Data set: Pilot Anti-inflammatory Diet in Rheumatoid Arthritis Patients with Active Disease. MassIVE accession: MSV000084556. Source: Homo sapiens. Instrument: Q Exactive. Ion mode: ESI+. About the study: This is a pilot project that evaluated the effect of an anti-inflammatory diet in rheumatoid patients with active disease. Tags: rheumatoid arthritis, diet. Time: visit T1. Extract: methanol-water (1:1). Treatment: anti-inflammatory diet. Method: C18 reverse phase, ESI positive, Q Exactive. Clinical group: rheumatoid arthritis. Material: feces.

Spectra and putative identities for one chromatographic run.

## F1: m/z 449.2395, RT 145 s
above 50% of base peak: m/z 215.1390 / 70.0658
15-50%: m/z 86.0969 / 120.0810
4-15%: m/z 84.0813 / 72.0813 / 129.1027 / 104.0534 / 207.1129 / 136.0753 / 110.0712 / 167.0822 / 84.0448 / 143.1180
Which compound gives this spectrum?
C22H33N4O6+; most likely C22H32N4O6 as [M+H]+. No structure assigned. Class: Polypeptides. (p = 0.98).
Possible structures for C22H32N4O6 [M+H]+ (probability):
CC(C)C(NC(=O)C1CCCN1C(=O)C(CO)NC(=O)C(N)Cc1ccccc1)C(=O)O (in silico) 0.17
CC(C)C(NC(=O)C1CCCN1C(=O)C(Cc1ccccc1)NC(=O)C(N)CO)C(=O)O (in silico) 0.03
not listed 0.80
Peak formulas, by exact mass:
70.0658 C4H8N+
72.0813 C4H10N+
84.0448 C4H6NO+
84.0813 C5H10N+
86.0969 C5H12N+
110.0712 C5H8N3+
120.0810 C8H10N+
129.1027 C6H13N2O+
136.0753 C8H10NO+
143.1180 C7H15N2O+
167.0822 C8H11N2O2+
207.1129 C11H15N2O2+
215.1390 C10H19N2O3+

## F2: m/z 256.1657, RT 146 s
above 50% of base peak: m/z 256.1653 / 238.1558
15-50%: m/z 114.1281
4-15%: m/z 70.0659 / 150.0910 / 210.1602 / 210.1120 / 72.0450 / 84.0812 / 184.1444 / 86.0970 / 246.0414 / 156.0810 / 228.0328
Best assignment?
Composition C12H22N3O3+; not identified further. Class: Carboxylic acids and derivatives. (p = 1.00).
Peak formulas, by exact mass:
70.0659 C4H8N+
72.0450 C3H6NO+
84.0812 C5H10N+
86.0970 C5H12N+
114.1281 C7H16N+
150.0910 C9H12NO+
156.0810 C11H10N+
184.1444 C9H18N3O+ loss of C3H4O2
210.1120 C11H16NO3+ loss of CH6N2
210.1602 C11H20N3O+ loss of CH2O2
238.1558 C12H20N3O2+ loss of H2O
256.1653 C12H22N3O3+ precursor

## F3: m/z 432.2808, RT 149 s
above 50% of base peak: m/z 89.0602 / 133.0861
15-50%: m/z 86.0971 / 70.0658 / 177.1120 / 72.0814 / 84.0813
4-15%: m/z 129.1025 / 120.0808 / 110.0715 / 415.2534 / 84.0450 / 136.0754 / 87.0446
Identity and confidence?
Composition C18H42NO10+; not identified further. Class: Organooxygen compounds. (p = 1.00).
Peak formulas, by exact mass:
87.0446 C4H7O2+
89.0602 C4H9O2+
133.0861 C6H13O3+
177.1120 C8H17O4+
415.2534 C18H39O10+ loss of NH3

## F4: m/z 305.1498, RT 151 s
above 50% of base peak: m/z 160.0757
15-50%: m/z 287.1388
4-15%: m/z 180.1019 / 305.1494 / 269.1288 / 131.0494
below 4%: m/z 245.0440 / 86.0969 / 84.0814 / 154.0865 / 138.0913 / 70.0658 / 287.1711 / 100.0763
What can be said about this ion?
C16H21N2O4+; most likely C16H20N2O4 as [M+H]+. No structure assigned. Class: Indoles and derivatives. (p = 0.97).
Possible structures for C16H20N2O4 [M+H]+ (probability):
O=C(O)CCCCC(=O)NCCc1c[nH]c2ccc(O)cc12 (in silico) 0.20
not listed 0.80
Peak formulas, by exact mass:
131.0494 C9H7O+
160.0757 C10H10NO+
180.1019 C10H14NO2+
269.1288 C16H17N2O2+ loss of 2 H2O
287.1388 C16H19N2O3+ loss of H2O
305.1494 C16H21N2O4+ precursor

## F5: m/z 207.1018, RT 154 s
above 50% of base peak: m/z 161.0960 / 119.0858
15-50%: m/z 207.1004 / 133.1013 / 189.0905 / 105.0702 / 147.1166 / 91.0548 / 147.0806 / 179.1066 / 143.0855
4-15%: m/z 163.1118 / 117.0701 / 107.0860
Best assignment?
Composition C12H15O3+; not identified further. (p = 1.00).
Peak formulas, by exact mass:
91.0548 C7H7+
105.0702 C8H9+
107.0860 C8H11+
117.0701 C9H9+ loss of C3H6O3
119.0858 C9H11+ loss of C3H4O3
133.1013 C10H13+ loss of C2H2O3
143.0855 C11H11+ loss of CH2O2 + H2O
147.0806 C10H11O+ loss of C2H4O2
161.0960 C11H13O+ loss of CH2O2
163.1118 C11H15O+ loss of CO2
179.1066 C11H15O2+ loss of CO
189.0905 C12H13O2+ loss of H2O
207.1004 C12H15O3+ precursor

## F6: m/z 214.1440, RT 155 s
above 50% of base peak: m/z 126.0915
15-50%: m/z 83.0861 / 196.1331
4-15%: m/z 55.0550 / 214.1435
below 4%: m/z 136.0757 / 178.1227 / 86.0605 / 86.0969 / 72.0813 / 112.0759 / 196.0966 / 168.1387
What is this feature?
Composition C11H20NO3+; not identified further. (p = 1.00).
Peak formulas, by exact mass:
55.0550 C4H7+
83.0861 C6H11+
126.0915 C7H12NO+ loss of C4H8O2
196.1331 C11H18NO2+ loss of H2O
214.1435 C11H20NO3+ precursor

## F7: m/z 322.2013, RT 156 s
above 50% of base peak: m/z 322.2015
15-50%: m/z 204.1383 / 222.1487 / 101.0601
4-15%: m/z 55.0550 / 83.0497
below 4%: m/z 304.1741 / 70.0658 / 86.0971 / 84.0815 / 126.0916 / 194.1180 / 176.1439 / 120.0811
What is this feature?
Composition C18H28NO4+; not identified further. (p = 1.00).
Peak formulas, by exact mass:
55.0550 C4H7+
70.0658 C4H8N+
83.0497 C5H7O+
84.0815 C5H10N+
86.0971 C5H12N+
101.0601 C5H9O2+
120.0811 C8H10N+
126.0916 C7H12NO+
176.1439 C12H18N+
194.1180 C11H16NO2+
204.1383 C13H18NO+
222.1487 C13H20NO2+
322.2015 C18H28NO4+ precursor

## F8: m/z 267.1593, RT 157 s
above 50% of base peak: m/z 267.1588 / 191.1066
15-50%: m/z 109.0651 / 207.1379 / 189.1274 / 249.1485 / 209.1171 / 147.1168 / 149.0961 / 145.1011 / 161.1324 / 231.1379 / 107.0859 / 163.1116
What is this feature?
Composition C15H23O4+; not identified further. (p = 1.00).
Peak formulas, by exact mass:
107.0859 C8H11+
109.0651 C7H9O+
145.1011 C11H13+
147.1168 C11H15+
149.0961 C10H13O+
161.1324 C12H17+
163.1116 C11H15O+
189.1274 C13H17O+ loss of C2H6O3
191.1066 C12H15O2+ loss of C3H8O2
207.1379 C13H19O2+ loss of C2H4O2
209.1171 C12H17O3+ loss of C3H6O
231.1379 C15H19O2+ loss of 2 H2O
249.1485 C15H21O3+ loss of H2O
267.1588 C15H23O4+ precursor

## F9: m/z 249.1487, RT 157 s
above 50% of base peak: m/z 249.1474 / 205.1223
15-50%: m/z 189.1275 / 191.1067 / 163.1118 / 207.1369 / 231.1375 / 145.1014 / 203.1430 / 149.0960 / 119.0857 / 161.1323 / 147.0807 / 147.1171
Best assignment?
Composition C15H21O3+; not identified further. (p = 1.00) Possibly an in-source product of F8.
Peak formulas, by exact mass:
119.0857 C9H11+
145.1014 C11H13+
147.0807 C10H11O+
147.1171 C11H15+
149.0960 C10H13O+
161.1323 C12H17+ loss of C3H4O3
163.1118 C11H15O+ loss of C4H6O2
189.1275 C13H17O+ loss of C2H4O2
191.1067 C12H15O2+ loss of C3H6O
203.1430 C14H19O+ loss of CH2O2
205.1223 C13H17O2+ loss of C2H4O
231.1375 C15H19O2+ loss of H2O
249.1474 C15H21O3+ precursor

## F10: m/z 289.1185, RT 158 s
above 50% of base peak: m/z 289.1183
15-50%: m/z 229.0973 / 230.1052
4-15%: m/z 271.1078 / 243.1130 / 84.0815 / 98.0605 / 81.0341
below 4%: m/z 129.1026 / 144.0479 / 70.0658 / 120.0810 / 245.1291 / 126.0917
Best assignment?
Formula only (level 4): C15H16N2O4, [M+H]+.
Peak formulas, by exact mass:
70.0658 C4H8N+
81.0341 C5H5O+
84.0815 C5H10N+
98.0605 C5H8NO+
120.0810 C8H10N+
126.0917 C7H12NO+
229.0973 C13H13N2O2+ loss of C2H4O2
230.1052 C13H14N2O2+•
243.1130 C14H15N2O2+ loss of CH2O2
245.1291 C14H17N2O2+ loss of CO2
271.1078 C15H15N2O3+ loss of H2O
289.1183 C15H17N2O4+ precursor

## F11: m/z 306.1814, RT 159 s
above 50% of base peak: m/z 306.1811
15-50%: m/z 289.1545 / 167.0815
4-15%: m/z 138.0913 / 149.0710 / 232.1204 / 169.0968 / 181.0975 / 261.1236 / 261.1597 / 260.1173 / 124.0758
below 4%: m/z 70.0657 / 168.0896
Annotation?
Ion formula probably C16H24N3O3+. (p = 0.86).
Peak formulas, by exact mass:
70.0657 C4H8N+
124.0758 C7H10NO+
138.0913 C8H12NO+
149.0710 C8H9N2O+
167.0815 C8H11N2O2+
169.0968 C8H13N2O2+
181.0975 C9H13N2O2+
232.1204 C13H16N2O2+•
261.1236 C14H17N2O3+ loss of C2H7N
261.1597 C15H21N2O2+ loss of CH3NO
289.1545 C16H21N2O3+ loss of NH3
306.1811 C16H24N3O3+ precursor

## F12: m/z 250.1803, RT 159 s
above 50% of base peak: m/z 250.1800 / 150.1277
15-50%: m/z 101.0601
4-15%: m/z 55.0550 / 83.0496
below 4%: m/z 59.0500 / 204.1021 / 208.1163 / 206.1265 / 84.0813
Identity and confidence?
Composition C15H24NO2+; not identified further. (p = 1.00).
Peak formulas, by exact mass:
55.0550 C4H7+
83.0496 C5H7O+
101.0601 C5H9O2+
150.1277 C10H16N+
250.1800 C15H24NO2+ precursor

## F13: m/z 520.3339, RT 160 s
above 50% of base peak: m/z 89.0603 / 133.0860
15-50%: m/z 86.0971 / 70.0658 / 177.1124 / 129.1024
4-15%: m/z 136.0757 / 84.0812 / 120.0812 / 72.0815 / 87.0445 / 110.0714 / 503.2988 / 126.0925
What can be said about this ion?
Composition C22H50NO12+; not identified further. Class: Organooxygen compounds. (p = 0.98).
Peak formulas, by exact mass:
87.0445 C4H7O2+
89.0603 C4H9O2+
133.0860 C6H13O3+
177.1124 C8H17O4+

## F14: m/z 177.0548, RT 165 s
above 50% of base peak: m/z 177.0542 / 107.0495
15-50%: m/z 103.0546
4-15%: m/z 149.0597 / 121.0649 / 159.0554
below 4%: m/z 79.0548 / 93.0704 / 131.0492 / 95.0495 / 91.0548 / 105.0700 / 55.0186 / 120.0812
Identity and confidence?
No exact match. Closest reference: 3-(2-hydroxyphenyl)propanoate, O=C(O)CCc1ccccc1O ([M+H-H2O]+ 149.0597), shifted by +27.9949 (+CO). Ion formula C10H9O3+. The scaffold is a hypothesis.
Peak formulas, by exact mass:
55.0186 C3H3O+
79.0548 C6H7+ loss of C4H2O3
91.0548 C7H7+ loss of C3H2O3
93.0704 C7H9+ loss of C3O3
95.0495 C6H7O+ loss of C4H2O2
103.0546 C8H7+ loss of C2H2O3
107.0495 C7H7O+ loss of C3H2O2
121.0649 C8H9O+ loss of C2O2
131.0492 C9H7O+ loss of CH2O2
149.0597 C9H9O2+ loss of CO
177.0542 C10H9O3+ precursor

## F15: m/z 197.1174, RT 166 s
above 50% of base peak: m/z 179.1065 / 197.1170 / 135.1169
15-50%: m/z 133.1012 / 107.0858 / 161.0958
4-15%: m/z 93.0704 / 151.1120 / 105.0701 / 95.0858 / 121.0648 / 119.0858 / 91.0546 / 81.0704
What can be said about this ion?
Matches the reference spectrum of Loliolide. Formula C11H16O3, ion [M+H]+, structure C1(C)(C)CC(O)CC2(C)OC(=O)C=C12. Belongs to Organoheterocyclic compounds > Benzofurans.
Peak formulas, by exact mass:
81.0704 C6H9+
91.0546 C7H7+
93.0704 C7H9+
95.0858 C7H11+
105.0701 C8H9+ loss of C3H8O3
107.0858 C8H11+ loss of C3H6O3
119.0858 C9H11+ loss of C2H6O3
121.0648 C8H9O+ loss of C3H8O2
133.1012 C10H13+ loss of CH2O2 + H2O
135.1169 C10H15+ loss of CH2O3
151.1120 C10H15O+ loss of CH2O2
161.0958 C11H13O+ loss of 2 H2O
179.1065 C11H15O2+ loss of H2O
197.1170 C11H17O3+ precursor

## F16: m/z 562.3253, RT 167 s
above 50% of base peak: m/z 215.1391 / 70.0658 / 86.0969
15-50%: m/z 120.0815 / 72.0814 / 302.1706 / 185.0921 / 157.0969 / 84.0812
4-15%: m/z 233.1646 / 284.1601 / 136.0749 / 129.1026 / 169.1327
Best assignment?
Composition C28H44N5O7+; not identified further. Class: Polypeptides. (p = 1.00).
Peak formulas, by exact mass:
70.0658 C4H8N+
72.0814 C4H10N+
84.0812 C5H10N+
86.0969 C5H12N+
120.0815 C8H10N+
129.1026 C6H13N2O+
157.0969 C7H13N2O2+
185.0921 C8H13N2O3+
215.1391 C10H19N2O3+
233.1646 C14H21N2O+
284.1601 C13H22N3O4+
302.1706 C13H24N3O5+

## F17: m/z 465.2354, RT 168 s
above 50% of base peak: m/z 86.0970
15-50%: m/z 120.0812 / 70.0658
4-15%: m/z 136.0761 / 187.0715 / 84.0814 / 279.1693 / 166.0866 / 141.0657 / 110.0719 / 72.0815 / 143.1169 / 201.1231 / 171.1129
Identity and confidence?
C22H33N4O7+; most likely C22H32N4O7 as [M+H]+. No structure assigned. Class: Polypeptides. (p = 0.98).
Peak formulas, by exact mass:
70.0658 C4H8N+
72.0815 C4H10N+
84.0814 C5H10N+
86.0970 C5H12N+
110.0719 C5H8N3+
120.0812 C8H10N+
136.0761 C8H10NO+
141.0657 C6H9N2O2+
166.0866 C9H12NO2+
171.1129 C8H15N2O2+
187.0715 C7H11N2O4+
201.1231 C9H17N2O3+

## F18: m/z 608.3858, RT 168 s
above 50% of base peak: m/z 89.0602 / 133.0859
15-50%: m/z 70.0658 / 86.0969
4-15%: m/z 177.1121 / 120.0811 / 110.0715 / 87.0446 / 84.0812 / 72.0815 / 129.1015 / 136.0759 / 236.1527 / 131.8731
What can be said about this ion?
Composition C26H58NO14+; not identified further. Class: Organooxygen compounds. (p = 1.00).
Peak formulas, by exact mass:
87.0446 C4H7O2+
89.0602 C4H9O2+
133.0859 C6H13O3+
177.1121 C8H17O4+

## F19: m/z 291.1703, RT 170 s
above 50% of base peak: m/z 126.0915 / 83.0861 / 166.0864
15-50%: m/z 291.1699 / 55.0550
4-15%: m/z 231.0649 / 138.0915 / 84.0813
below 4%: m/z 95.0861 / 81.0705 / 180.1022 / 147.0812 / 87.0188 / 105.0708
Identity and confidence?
Ion formula probably C16H23N2O3+. (p = 0.68).
Peak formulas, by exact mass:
55.0550 C4H7+
83.0861 C6H11+
84.0813 C5H10N+
126.0915 C7H12NO+
138.0915 C8H12NO+
166.0864 C9H12NO2+
291.1699 C16H23N2O3+ precursor

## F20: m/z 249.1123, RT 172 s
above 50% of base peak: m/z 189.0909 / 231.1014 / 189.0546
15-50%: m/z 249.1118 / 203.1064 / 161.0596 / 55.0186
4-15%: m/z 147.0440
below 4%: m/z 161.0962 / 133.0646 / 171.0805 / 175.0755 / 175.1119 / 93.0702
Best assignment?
Composition C14H17O4+; not identified further. (p = 1.00).
Peak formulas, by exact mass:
55.0186 C3H3O+
147.0440 C9H7O2+
161.0596 C10H9O2+ loss of C4H8O2
189.0546 C11H9O3+ loss of C3H8O
189.0909 C12H13O2+ loss of C2H4O2
203.1064 C13H15O2+ loss of CH2O2
231.1014 C14H15O3+ loss of H2O
249.1118 C14H17O4+ precursor

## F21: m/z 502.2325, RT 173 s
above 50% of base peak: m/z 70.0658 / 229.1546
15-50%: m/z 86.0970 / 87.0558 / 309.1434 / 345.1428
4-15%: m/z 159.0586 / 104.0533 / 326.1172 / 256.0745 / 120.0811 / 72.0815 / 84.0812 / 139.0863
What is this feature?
C21H36N5O7S+; most likely C21H35N5O7S as [M+H]+. No structure assigned. Class: Polypeptides. (p = 0.90).
Peak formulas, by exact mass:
70.0658 C4H8N+
72.0815 C4H10N+
84.0812 C5H10N+
86.0970 C5H12N+
87.0558 C3H7N2O+
104.0533 C4H10NS+
120.0811 C8H10N+
139.0863 C7H11N2O+
159.0586 C6H11N2OS+
229.1546 C11H21N2O3+
326.1172 C14H20N3O4S+

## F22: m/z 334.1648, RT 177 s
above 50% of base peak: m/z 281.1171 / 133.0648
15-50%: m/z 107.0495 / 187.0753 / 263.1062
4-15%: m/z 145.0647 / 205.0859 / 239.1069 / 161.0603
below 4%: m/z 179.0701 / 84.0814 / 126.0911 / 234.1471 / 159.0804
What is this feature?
C18H24NO5+; most likely C18H20O5 as [M+NH4]+. No structure assigned. (p = 0.99).
Peak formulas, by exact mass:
107.0495 C7H7O+
133.0648 C9H9O+
145.0647 C10H9O+
161.0603 C10H9O2+
187.0753 C12H11O2+
205.0859 C12H13O3+
239.1069 C16H15O2+ loss of C2H9NO3
263.1062 C18H15O2+ loss of H9NO3
281.1171 C18H17O3+ loss of 2 H2O + NH3

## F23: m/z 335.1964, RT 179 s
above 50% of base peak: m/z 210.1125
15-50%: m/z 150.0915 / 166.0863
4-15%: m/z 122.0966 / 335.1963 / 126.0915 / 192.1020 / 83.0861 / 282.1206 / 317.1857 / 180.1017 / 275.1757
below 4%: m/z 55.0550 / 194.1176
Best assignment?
Ion formula probably C18H27N2O4+. (p = 0.50).
Peak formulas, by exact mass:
83.0861 C6H11+
122.0966 C8H12N+
126.0915 C7H12NO+
150.0915 C9H12NO+
166.0863 C9H12NO2+
180.1017 C10H14NO2+
192.1020 C11H14NO2+
210.1125 C11H16NO3+
275.1757 C16H23N2O2+ loss of C2H4O2
317.1857 C18H25N2O3+ loss of H2O
335.1963 C18H27N2O4+ precursor

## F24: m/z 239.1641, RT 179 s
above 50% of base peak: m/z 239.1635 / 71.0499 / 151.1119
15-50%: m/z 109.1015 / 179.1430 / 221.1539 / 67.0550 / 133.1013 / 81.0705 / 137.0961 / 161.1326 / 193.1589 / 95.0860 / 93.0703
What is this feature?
Composition C14H23O3+; not identified further. (p = 0.99).
Peak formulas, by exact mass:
67.0550 C5H7+
71.0499 C4H7O+
81.0705 C6H9+
93.0703 C7H9+
95.0860 C7H11+
109.1015 C8H13+
133.1013 C10H13+
137.0961 C9H13O+
151.1119 C10H15O+ loss of C4H8O2
161.1326 C12H17+ loss of C2H6O3
179.1430 C12H19O+ loss of C2H4O2
193.1589 C13H21O+ loss of CH2O2
221.1539 C14H21O2+ loss of H2O
239.1635 C14H23O3+ precursor

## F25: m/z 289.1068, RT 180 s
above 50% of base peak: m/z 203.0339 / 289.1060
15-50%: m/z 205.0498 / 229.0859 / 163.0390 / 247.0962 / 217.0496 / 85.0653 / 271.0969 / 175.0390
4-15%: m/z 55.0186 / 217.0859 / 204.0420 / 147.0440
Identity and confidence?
Composition C16H17O5+; not identified further. Class: Coumarins and derivatives. (p = 1.00).
Peak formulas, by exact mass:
55.0186 C3H3O+
85.0653 C5H9O+
147.0440 C9H7O2+
163.0390 C9H7O3+
175.0390 C10H7O3+
203.0339 C11H7O4+ loss of C5H10O
205.0498 C11H9O4+ loss of C5H8O
217.0496 C12H9O4+ loss of C4H8O
217.0859 C13H13O3+ loss of C3H4O2
229.0859 C14H13O3+ loss of C2H4O2
247.0962 C14H15O4+ loss of C2H2O
271.0969 C16H15O4+ loss of H2O
289.1060 C16H17O5+ precursor

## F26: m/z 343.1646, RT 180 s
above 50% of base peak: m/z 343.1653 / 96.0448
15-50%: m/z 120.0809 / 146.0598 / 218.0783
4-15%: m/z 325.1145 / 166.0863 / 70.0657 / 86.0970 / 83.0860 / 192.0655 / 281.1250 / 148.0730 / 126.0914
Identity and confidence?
Composition C19H23N2O4+; not identified further. Class: Carboxylic acids and derivatives. (p = 0.99).
Peak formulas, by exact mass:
70.0657 C4H8N+
83.0860 C6H11+
86.0970 C5H12N+
96.0448 C5H6NO+
120.0809 C8H10N+
126.0914 C7H12NO+
146.0598 C9H8NO+
166.0863 C9H12NO2+
192.0655 C10H10NO3+
343.1653 C19H23N2O4+ precursor

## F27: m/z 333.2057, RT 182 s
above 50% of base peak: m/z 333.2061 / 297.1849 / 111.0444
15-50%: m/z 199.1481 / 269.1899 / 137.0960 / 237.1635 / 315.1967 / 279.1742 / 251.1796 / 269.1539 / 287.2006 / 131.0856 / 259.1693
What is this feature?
Composition C20H29O4+; not identified further. (p = 1.00).
Peak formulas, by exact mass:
111.0444 C6H7O2+
131.0856 C10H11+
137.0960 C9H13O+
199.1481 C15H19+
237.1635 C18H21+ loss of C2H8O4
251.1796 C19H23+ loss of CH6O4
259.1693 C17H23O2+ loss of C3H6O2
269.1539 C18H21O2+ loss of C2H8O2
269.1899 C19H25O+ loss of CH2O2 + H2O
279.1742 C20H23O+ loss of 3 H2O
287.2006 C19H27O2+ loss of CH2O2
297.1849 C20H25O2+ loss of 2 H2O
315.1967 C20H27O3+ loss of H2O
333.2061 C20H29O4+ precursor

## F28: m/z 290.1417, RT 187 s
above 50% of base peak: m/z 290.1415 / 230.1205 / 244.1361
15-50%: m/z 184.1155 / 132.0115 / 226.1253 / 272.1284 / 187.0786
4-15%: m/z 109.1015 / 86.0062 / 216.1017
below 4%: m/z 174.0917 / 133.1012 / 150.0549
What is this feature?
Ion formula probably C13H24NO4S+. Class: Carboxylic acids and derivatives. (p = 0.71).
Peak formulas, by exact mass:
86.0062 C3H4NS+
109.1015 C8H13+
132.0115 C4H6NO2S+
184.1155 C10H18NS+
187.0786 C9H15O2S+
226.1253 C12H20NOS+ loss of CH2O2 + H2O
230.1205 C11H20NO2S+ loss of C2H4O2
244.1361 C12H22NO2S+ loss of CH2O2
290.1415 C13H24NO4S+ precursor

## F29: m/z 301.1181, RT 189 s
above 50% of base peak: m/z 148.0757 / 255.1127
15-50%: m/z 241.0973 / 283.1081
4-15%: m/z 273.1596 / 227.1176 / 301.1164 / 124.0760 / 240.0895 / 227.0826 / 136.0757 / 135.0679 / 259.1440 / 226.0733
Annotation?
C16H17N2O4+; most likely C16H16N2O4 as [M+H]+. No structure assigned. (p = 0.87).
Peak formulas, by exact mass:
124.0760 C7H10NO+
136.0757 C8H10NO+
148.0757 C9H10NO+
227.0826 C13H11N2O2+ loss of C3H6O2
227.1176 C14H15N2O+ loss of C2H2O3
241.0973 C14H13N2O2+ loss of C2H4O2
255.1127 C15H15N2O2+ loss of CH2O2
283.1081 C16H15N2O3+ loss of H2O
301.1164 C16H17N2O4+ precursor

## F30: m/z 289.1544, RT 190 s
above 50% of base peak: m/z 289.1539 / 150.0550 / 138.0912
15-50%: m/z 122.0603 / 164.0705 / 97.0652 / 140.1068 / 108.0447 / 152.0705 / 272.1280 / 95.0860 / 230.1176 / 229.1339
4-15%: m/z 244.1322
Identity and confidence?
Composition C16H21N2O3+; not identified further. (p = 0.99).
Peak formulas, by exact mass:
95.0860 C7H11+
97.0652 C6H9O+
108.0447 C6H6NO+
122.0603 C7H8NO+
138.0912 C8H12NO+
140.1068 C8H14NO+
150.0550 C8H8NO2+
152.0705 C8H10NO2+
164.0705 C9H10NO2+
229.1339 C14H17N2O+ loss of C2H4O2
230.1176 C14H16NO2+ loss of C2H5NO
272.1280 C16H18NO3+ loss of NH3
289.1539 C16H21N2O3+ precursor

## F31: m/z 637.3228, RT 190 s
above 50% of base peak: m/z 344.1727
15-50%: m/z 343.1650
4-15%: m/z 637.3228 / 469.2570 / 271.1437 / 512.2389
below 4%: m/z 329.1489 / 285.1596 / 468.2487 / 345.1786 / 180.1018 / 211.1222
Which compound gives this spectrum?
No annotation.

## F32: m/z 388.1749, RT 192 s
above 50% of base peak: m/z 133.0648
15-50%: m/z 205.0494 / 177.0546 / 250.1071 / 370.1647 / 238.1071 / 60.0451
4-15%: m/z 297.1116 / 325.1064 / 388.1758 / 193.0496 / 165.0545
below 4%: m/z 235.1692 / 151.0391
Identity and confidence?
Ion formula probably C21H26NO6+. (p = 0.79).
Peak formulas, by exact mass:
60.0451 C2H6NO+
133.0648 C9H9O+
165.0545 C9H9O3+
177.0546 C10H9O3+
193.0496 C10H9O4+
205.0494 C11H9O4+
238.1071 C12H16NO4+
250.1071 C13H16NO4+
297.1116 C18H17O4+ loss of C3H9NO2
325.1064 C19H17O5+ loss of C2H9NO
370.1647 C21H24NO5+ loss of H2O
388.1758 C21H26NO6+ precursor

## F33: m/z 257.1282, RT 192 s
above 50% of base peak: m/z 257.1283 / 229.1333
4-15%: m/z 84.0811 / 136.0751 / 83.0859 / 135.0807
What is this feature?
Composition C15H17N2O2+; not identified further. (p = 0.98).
Peak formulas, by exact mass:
83.0859 C6H11+
84.0811 C5H10N+
135.0807 C9H11O+
136.0751 C8H10NO+
229.1333 C14H17N2O+ loss of CO
257.1283 C15H17N2O2+ precursor
